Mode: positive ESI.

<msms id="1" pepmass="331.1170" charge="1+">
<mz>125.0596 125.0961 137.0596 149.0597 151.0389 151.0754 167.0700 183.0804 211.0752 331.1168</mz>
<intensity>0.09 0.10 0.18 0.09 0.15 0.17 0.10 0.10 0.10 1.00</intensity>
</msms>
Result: Ion formula probably C18H19O6+. RT = 2.6 min.
Peaks:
  331.1168 = C18H19O6+ (precursor)
  211.0752 = C14H11O2+
  183.0804 = C13H11O+
  167.0700 = C9H11O3+
  151.0754 = C9H11O2+
  151.0389 = C8H7O3+
  149.0597 = C9H9O2+
  137.0596 = C8H9O2+
  125.0961 = C8H13O+
  125.0596 = C7H9O2+

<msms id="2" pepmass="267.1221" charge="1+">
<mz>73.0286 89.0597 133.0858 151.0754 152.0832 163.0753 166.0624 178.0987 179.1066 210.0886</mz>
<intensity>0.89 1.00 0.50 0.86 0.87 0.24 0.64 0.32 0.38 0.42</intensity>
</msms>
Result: Ion formula probably C14H19O5+. RT = 2.6 min.
Peaks:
  210.0886 = C11H14O4+•
  179.1066 = C11H15O2+
  178.0987 = C11H14O2+•
  166.0624 = C9H10O3+•
  163.0753 = C10H11O2+
  152.0832 = C9H12O2+•
  151.0754 = C9H11O2+
  133.0858 = C6H13O3+
  89.0597 = C4H9O2+
  73.0286 = C3H5O2+

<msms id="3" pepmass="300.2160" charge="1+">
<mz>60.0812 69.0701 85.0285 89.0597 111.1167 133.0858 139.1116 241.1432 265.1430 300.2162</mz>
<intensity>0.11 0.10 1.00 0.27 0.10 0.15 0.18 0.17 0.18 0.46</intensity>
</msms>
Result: Fragments are those of a acylcarnitine. Mass fits CAR 9:1, C16H29NO4, as [M+H]+. RT = 2.6 min.
Peaks:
  300.2162 = C16H30NO4+ (precursor)
  241.1432 = C13H21O4+
  139.1116 = C9H15O+
  111.1167 = C8H15+
  85.0285 = C4H5O2+
  69.0701 = C5H9+
  60.0812 = C3H10N+

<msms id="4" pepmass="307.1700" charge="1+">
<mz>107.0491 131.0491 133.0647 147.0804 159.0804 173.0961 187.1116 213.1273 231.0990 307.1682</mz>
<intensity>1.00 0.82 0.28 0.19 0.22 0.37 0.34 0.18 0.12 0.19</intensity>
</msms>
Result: The ion is C21H23O2+. RT = 2.7 min.
Peaks:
  307.1682 = C21H23O2+ (precursor)
  213.1273 = C15H17O+
  187.1116 = C13H15O+
  173.0961 = C12H13O+
  159.0804 = C11H11O+
  147.0804 = C10H11O+
  133.0647 = C9H9O+
  131.0491 = C9H7O+
  107.0491 = C7H7O+

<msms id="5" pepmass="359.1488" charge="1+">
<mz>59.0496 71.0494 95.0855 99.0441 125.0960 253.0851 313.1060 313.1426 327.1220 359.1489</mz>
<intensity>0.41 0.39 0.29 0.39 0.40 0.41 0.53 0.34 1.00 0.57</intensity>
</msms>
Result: Ion C20H23O6+, likely [M+H]+ of C20H22O6; structure open. RT = 2.7 min.
Ranked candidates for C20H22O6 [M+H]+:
  COc1cc(-c2cc3cc(CCCO)cc(OC)c3o2)cc(OC)c1O 35%
  COc1cc(-c2oc3c(OC)cc(CCCO)cc3c2CO)ccc1O 4%
  other 61%
Peaks:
  359.1489 = C20H23O6+ (precursor)
  327.1220 = C19H19O5+
  313.1426 = C19H21O4+
  313.1060 = C18H17O5+
  253.0851 = C16H13O3+
  125.0960 = C8H13O+
  99.0441 = C5H7O2+
  95.0855 = C7H11+
  71.0494 = C4H7O+
  59.0496 = C3H7O+

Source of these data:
Source given for the study: environmental samples
Instrument: Q Exactive
Preparation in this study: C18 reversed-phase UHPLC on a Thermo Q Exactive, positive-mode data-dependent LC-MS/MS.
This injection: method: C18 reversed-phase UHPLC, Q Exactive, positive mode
Project: EMP 500 Metabolomics
MassIVE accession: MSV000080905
